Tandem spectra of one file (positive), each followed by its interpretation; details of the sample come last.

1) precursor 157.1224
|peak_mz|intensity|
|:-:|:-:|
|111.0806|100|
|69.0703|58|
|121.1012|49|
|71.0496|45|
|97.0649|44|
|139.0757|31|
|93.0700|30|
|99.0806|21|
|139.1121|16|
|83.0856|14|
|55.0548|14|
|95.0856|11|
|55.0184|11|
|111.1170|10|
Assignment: Likely formula C9H16O2 ([M+H]+, ion C9H17O2+). (p = 0.98). It comes off at 122 s.
Structure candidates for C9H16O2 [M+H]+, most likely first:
2-methyloctane-4,5-dione, CCCC(=O)C(=O)CC(C)C (0.08)
4-Hydroxynonenal, CCCCCC(O)C=CC=O (0.04)
not listed (0.88)

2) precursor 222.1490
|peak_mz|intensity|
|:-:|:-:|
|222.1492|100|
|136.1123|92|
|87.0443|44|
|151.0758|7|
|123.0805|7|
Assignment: Composition C13H20NO2+; not identified further. (p = 1.00). It comes off at 122 s.

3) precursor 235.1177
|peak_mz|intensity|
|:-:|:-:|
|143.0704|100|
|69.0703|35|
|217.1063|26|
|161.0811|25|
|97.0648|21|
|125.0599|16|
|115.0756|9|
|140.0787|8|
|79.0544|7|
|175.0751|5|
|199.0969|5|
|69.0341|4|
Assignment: Likely formula C10H18O6 ([M+H]+, ion C10H19O6+). Class: Hydroxy acids and derivatives. (p = 1.00). It comes off at 123 s.
Structure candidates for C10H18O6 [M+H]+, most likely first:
7-(2,3-dihydroxypropoxy)-7-oxoheptanoic acid, O=C(O)CCCCCC(=O)OCC(O)CO (in silico) (0.12)
O=C(O)CCCCCC(=O)OC(CO)CO (in silico) (0.05)
CC(CC(C)C(=O)OC(CO)CO)C(=O)O (0.03)
not listed (0.80)

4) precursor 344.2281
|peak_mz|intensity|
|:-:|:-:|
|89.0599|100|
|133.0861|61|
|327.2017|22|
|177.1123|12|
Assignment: C14H30O8, seen as [M+NH4]+; assigned to heptaethylene glycol, OCCOCCOCCOCCOCCOCCOCCO. Class: Organooxygen compounds. (p = 0.96). It comes off at 123 s.
Structure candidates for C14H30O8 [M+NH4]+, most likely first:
heptaethylene glycol, OCCOCCOCCOCCOCCOCCOCCO (0.96)
not listed (0.04)

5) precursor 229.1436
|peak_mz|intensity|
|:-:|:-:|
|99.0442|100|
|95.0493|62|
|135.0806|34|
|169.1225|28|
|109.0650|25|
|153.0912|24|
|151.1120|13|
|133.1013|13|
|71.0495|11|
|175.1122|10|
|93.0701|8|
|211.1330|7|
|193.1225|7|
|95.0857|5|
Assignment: Likely formula C12H20O4 ([M+H]+, ion C12H21O4+). (p = 0.97). It comes off at 125 s.

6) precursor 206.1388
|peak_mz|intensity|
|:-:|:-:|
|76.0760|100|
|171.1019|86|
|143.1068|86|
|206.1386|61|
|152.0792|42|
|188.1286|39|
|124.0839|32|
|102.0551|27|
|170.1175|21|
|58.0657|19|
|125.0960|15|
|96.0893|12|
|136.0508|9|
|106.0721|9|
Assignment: Composition C9H20NO4+; not identified further. Class: Fatty Acyls. (p = 1.00). It comes off at 126 s.

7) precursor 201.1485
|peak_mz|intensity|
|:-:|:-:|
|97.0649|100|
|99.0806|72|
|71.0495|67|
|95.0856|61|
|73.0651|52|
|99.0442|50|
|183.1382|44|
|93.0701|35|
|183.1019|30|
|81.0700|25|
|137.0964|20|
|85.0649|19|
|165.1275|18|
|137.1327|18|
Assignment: Likely formula C11H20O3 ([M+H]+, ion C11H21O3+). (p = 0.87). It comes off at 126 s.

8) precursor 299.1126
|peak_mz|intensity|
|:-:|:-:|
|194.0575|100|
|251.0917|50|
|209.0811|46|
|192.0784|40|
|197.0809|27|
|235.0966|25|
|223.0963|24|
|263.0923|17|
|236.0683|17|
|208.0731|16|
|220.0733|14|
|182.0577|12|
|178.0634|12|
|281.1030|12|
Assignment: Composition C14H19O7+; not identified further. (p = 0.98). It comes off at 127 s.

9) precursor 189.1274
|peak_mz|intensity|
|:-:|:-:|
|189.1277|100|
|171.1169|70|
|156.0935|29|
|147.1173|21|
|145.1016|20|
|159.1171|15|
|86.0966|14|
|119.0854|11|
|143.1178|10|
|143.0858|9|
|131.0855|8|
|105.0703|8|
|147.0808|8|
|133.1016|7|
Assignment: The ion is best explained as C13H17O+. It comes off at 127 s.

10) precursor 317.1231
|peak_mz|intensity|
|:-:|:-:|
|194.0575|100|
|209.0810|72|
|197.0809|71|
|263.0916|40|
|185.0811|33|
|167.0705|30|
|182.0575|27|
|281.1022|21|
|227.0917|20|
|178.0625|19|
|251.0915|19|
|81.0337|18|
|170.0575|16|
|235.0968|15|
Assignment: Likely formula C14H20O8 ([M+H]+, ion C14H21O8+). (p = 0.97). It comes off at 128 s.

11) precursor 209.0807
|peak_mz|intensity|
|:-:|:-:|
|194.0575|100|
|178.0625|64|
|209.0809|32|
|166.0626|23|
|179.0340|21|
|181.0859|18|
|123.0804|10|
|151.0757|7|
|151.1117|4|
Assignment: Composition C11H13O4+; not identified further. (p = 0.99). It comes off at 128 s.

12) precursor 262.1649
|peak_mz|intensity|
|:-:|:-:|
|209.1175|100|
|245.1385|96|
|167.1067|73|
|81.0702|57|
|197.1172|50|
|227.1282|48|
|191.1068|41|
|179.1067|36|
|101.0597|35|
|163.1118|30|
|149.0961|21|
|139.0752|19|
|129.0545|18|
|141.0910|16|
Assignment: Likely formula C12H20O5 ([M+NH4]+, ion C12H24NO5+). (p = 0.98). It comes off at 128 s.

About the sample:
Sample origin: Homo sapiens
MS platform: Q Exactive
Material: skin swab
Dataset: Pharm vs Control Skin study
